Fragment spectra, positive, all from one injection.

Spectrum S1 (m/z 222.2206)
Dominant [above 33% of base peak]: 81.0695 [C6H9+], 121.1008, 205.1944 [C15H25+ (NH3 lost)]. Intermediate [8-33%]: 93.0694 [C7H9+], 95.0850 [C7H11+], 107.0854 [C8H11+], 109.1009 [C8H13+], 135.1166 [C10H15+ (C5H13N lost)], 149.1323. Minor [below 8%]: 79.0542 [C6H7+], 91.0537 [C7H7+], 105.0693 [C8H9+], 122.1048, 123.1162 [C9H15+ (C6H13N lost)], 150.1350, 206.1982.
Call: Composition C15H28N+; not identified further. Confidence 1.00. Eluted at 14.2 min.

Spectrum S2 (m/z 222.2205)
Dominant [above 33% of base peak]: 93.0695 [C7H9+], 121.1007, 149.1320, 205.1948 [C15H25+ (NH3 lost)]. Intermediate [8-33%]: 79.0537 [C6H7+], 81.0698 [C6H9+], 91.0539 [C7H7+], 95.0852 [C7H11+], 107.0852 [C8H11+], 109.1009 [C8H13+], 122.1043, 135.1164 [C10H15+ (C5H13N lost)]. Minor [below 8%]: 123.1161 [C9H15+ (C6H13N lost)], 206.1980.
Call: Composition C15H28N+; not identified further. Confidence 1.00. Eluted at 14.2 min.

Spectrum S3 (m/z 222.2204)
Dominant [above 33% of base peak]: 121.1004, 205.1945 [C15H25+ (NH3 lost)]. Intermediate [8-33%]: 81.0693 [C6H9+], 93.0695 [C7H9+], 95.0853 [C7H11+], 107.0853 [C8H11+], 109.1011 [C8H13+], 122.1043, 135.1158 [C10H15+ (C5H13N lost)], 149.1317. Minor [below 8%]: 79.0536 [C6H7+], 91.0537 [C7H7+], 105.0691 [C8H9+], 123.1158 [C9H15+ (C6H13N lost)], 150.1347.
Call: Composition C15H28N+; not identified further. Confidence 1.00. Eluted at 14.2 min.

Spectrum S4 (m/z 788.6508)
Dominant [above 33% of base peak]: 173.9355, 184.0725 [C5H15NO4P+]. Intermediate [8-33%]: 146.9248, 148.9208, 175.9322, 378.1241, 788.6524 [C45H91NO7P+ (precursor)]. Minor [below 8%]: 119.9141, 177.9288, 185.0752, 205.1943 [C15H25+], 288.1248, 380.1208, 582.3135, 584.3092.
Call: ether phosphatidylcholine; PC O-37:1; C45H90NO7P; [M+H]+. Eluted at 14.5 min.

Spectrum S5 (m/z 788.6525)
Dominant [above 33% of base peak]: 184.0731 [C5H15NO4P+]. Intermediate [8-33%]: 146.9244, 173.9359, 175.9319, 788.6545 [C45H91NO7P+ (precursor)]. Minor [below 8%]: 148.9213, 185.0762, 378.1241, 380.1194.
Call: ether phosphatidylcholine; PC O-37:1; C45H90NO7P; [M+H]+. Eluted at 14.5 min.

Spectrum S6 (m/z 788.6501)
Dominant [above 33% of base peak]: 184.0726 [C5H15NO4P+]. Intermediate [8-33%]: 173.9358, 175.9318, 788.6541 [C45H91NO7P+ (precursor)]. Minor [below 8%]: 146.9253, 185.0759, 378.1259, 380.1201.
Call: [M+H]+ of PC O-37:1, C45H90NO7P (rule-based lipid annotation). Eluted at 14.6 min.

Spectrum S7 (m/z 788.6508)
Dominant [above 33% of base peak]: 184.0726 [C5H15NO4P+]. Intermediate [8-33%]: 173.9355, 175.9320, 378.1232, 788.6528 [C45H91NO7P+ (precursor)]. Minor [below 8%]: 146.9249, 168.0776 [C5H15NO3P+], 185.0751.
Call: Lipid: PC O-37:1 (C45H90NO7P, [M+H]+). Only the total of carbons and double bonds is known. Eluted at 14.6 min.

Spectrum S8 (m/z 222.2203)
Dominant [above 33% of base peak]: 121.1007, 205.1945 [C15H25+ (NH3 lost)]. Intermediate [8-33%]: 81.0698 [C6H9+], 93.0697 [C7H9+], 95.0853 [C7H11+], 107.0853 [C8H11+], 109.1004 [C8H13+], 122.1040, 123.1162 [C9H15+ (C6H13N lost)], 135.1166 [C10H15+ (C5H13N lost)], 149.1318. Minor [below 8%]: 79.0545 [C6H7+], 91.0541 [C7H7+], 105.0695 [C8H9+].
Call: Composition C15H28N+; not identified further. Confidence 1.00. Eluted at 14.8 min.

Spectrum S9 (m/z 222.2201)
Dominant [above 33% of base peak]: 81.0695 [C6H9+], 93.0694 [C7H9+], 121.1008, 205.1947 [C15H25+ (NH3 lost)]. Intermediate [8-33%]: 79.0540 [C6H7+], 95.0853 [C7H11+], 107.0853 [C8H11+], 109.1008 [C8H13+], 122.1043, 135.1165 [C10H15+ (C5H13N lost)], 149.1321. Minor [below 8%]: 91.0535 [C7H7+], 105.0699 [C8H9+], 123.1162 [C9H15+ (C6H13N lost)].
Call: Composition C15H28N+; not identified further. Confidence 1.00. Eluted at 14.8 min.

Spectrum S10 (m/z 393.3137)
Dominant [above 33% of base peak]: 81.0696 [C6H9+], 123.1162 [C9H15+], 393.3141 [C28H41O+ (precursor)]. Intermediate [8-33%]: 95.0852 [C7H11+], 107.0849 [C8H11+], 124.1194, 157.1005 [C12H13+], 211.1473 [C16H19+], 251.1778 [C19H23+], 253.1946 [C19H25+], 269.1897 [C19H25O+], 323.2373 [C23H31O+ (C5H10 lost)], 375.3042 [C28H39+ (H2O lost)]. Minor [below 8%]: 79.0541 [C6H7+], 121.1008, 135.1160 [C10H15+], 145.0998 [C11H13+], 185.1322 [C14H17+], 197.1315 [C15H17+], 199.1464 [C15H19+], 213.1622 [C16H21+].
Call: Composition C28H41O+; not identified further. Confidence 0.97. Eluted at 14.9 min.

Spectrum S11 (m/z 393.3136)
Dominant [above 33% of base peak]: 81.0694 [C6H9+], 123.1162 [C9H15+], 393.3155 [C28H41O+ (precursor)]. Intermediate [8-33%]: 95.0852 [C7H11+], 107.0851 [C8H11+], 121.1011, 124.1197, 157.1001 [C12H13+], 251.1787 [C19H23+], 323.2366 [C23H31O+ (C5H10 lost)], 375.3051 [C28H39+ (H2O lost)]. Minor [below 8%]: 79.0540 [C6H7+], 145.1002 [C11H13+], 183.1167 [C14H15+], 197.1308 [C15H17+], 199.1468 [C15H19+], 211.1477 [C16H19+], 213.1621 [C16H21+], 253.1963 [C19H25+], 269.1899 [C19H25O+], 271.2039 [C19H27O+].
Call: Composition C28H41O+; not identified further. Confidence 0.97. Eluted at 14.9 min.

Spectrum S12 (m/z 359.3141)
Dominant [above 33% of base peak]: 267.2678 [C18H35O+ (C3H8O3 lost)], 341.3047 [C21H41O3+ (H2O lost)]. Intermediate [8-33%]: 71.0859 [C5H11+], 81.0695 [C6H9+], 85.1008 [C6H13+], 95.0851 [C7H11+], 97.1005 [C7H13+], 109.1006 [C8H13+], 111.1161 [C8H15+], 123.1159 [C9H15+], 268.2708, 285.2782 [C18H37O2+ (C3H6O2 lost)], 342.3075. Minor [below 8%]: 83.0849 [C6H11+], 125.1313 [C9H17+], 137.1322 [C10H17+], 249.2564 [C18H33+].
Call: Tentative: MG 18:0 (C21H42O4, [M+H]+). The spectrum gives chain length, not branching or attachment site. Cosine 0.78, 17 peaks. Eluted at 15.3 min.

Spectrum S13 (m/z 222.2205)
Dominant [above 33% of base peak]: 121.1006, 205.1945 [C15H25+ (NH3 lost)]. Intermediate [8-33%]: 81.0695 [C6H9+], 93.0694 [C7H9+], 95.0850 [C7H11+], 107.0849 [C8H11+], 109.1007 [C8H13+], 122.1041, 135.1158 [C10H15+ (C5H13N lost)], 149.1315. Minor [below 8%]: 91.0544 [C7H7+], 105.0690 [C8H9+], 123.1166 [C9H15+ (C6H13N lost)], 206.1983.
Call: Composition C15H28N+; not identified further. Confidence 1.00. Eluted at 15.3 min.

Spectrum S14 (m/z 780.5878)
Dominant [above 33% of base peak]: 184.0725 [C5H15NO4P+]. Intermediate [8-33%]: 168.0769 [C5H15NO3P+], 780.5901 [C45H83NO7P+ (precursor)]. Minor [below 8%]: 124.9989 [C2H6O4P+], 185.0751, 197.9598, 523.5096 [C34H67O3+].
Call: Composition C45H83NO7P+; not identified further. Confidence 0.95. Eluted at 15.7 min.

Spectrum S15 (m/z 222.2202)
Dominant [above 33% of base peak]: 121.1006, 205.1944 [C15H25+ (NH3 lost)]. Intermediate [8-33%]: 81.0695 [C6H9+], 93.0693 [C7H9+], 95.0851 [C7H11+], 107.0851 [C8H11+], 109.1009 [C8H13+], 122.1039, 135.1161 [C10H15+ (C5H13N lost)], 149.1320. Minor [below 8%]: 79.0536 [C6H7+], 91.0538 [C7H7+], 105.0693 [C8H9+], 123.1165 [C9H15+ (C6H13N lost)], 150.1347, 206.1973.
Call: Composition C15H28N+; not identified further. Confidence 1.00. Eluted at 15.9 min.

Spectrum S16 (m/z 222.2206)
Dominant [above 33% of base peak]: 81.0693 [C6H9+], 93.0695 [C7H9+], 121.1007. Intermediate [8-33%]: 79.0540 [C6H7+], 91.0538 [C7H7+], 95.0848 [C7H11+], 107.0851 [C8H11+], 109.1009 [C8H13+], 122.1039, 135.1163 [C10H15+ (C5H13N lost)], 149.1317, 205.1944 [C15H25+ (NH3 lost)]. Minor [below 8%]: 69.0694 [C5H9+], 105.0692 [C8H9+], 123.1162 [C9H15+ (C6H13N lost)], 206.1978.
Call: Composition C15H28N+; not identified further. Confidence 1.00. Eluted at 15.9 min.

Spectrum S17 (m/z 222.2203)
Dominant [above 33% of base peak]: 121.1005. Intermediate [8-33%]: 81.0694 [C6H9+], 91.0542 [C7H7+], 93.0696 [C7H9+], 95.0852 [C7H11+], 107.0851 [C8H11+], 109.1009 [C8H13+], 122.1034, 135.1161 [C10H15+ (C5H13N lost)], 149.1319, 205.1945 [C15H25+ (NH3 lost)]. Minor [below 8%]: 77.0383, 79.0537 [C6H7+], 105.0695 [C8H9+], 123.1158 [C9H15+ (C6H13N lost)], 206.1979.
Call: Composition C15H28N+; not identified further. Confidence 1.00. Eluted at 15.9 min.

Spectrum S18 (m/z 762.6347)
Dominant [above 33% of base peak]: 184.0729 [C5H15NO4P+]. Intermediate [8-33%]: 118.9485, 762.6379 [C43H89NO7P+ (precursor)]. Minor [below 8%]: 168.0779 [C5H15NO3P+], 185.0761, 269.1149, 296.1265, 323.1375, 527.3268, 528.3279.
Call: [M+H]+ of PC O-35:0, C43H88NO7P (rule-based lipid annotation). Eluted at 16.0 min.

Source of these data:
Organism or sample type: Dictyonella (sponge)
Preparation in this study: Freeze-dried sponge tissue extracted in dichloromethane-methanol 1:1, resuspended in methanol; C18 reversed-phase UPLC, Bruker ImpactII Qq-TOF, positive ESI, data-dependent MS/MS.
Extract: dichloromethane-methanol (1:1)
Material: frozen sponge tissue
Setting: Solomon Islands
Method: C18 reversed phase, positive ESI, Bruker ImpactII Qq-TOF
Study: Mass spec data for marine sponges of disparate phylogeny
Tags: Marine sponge, Natural products
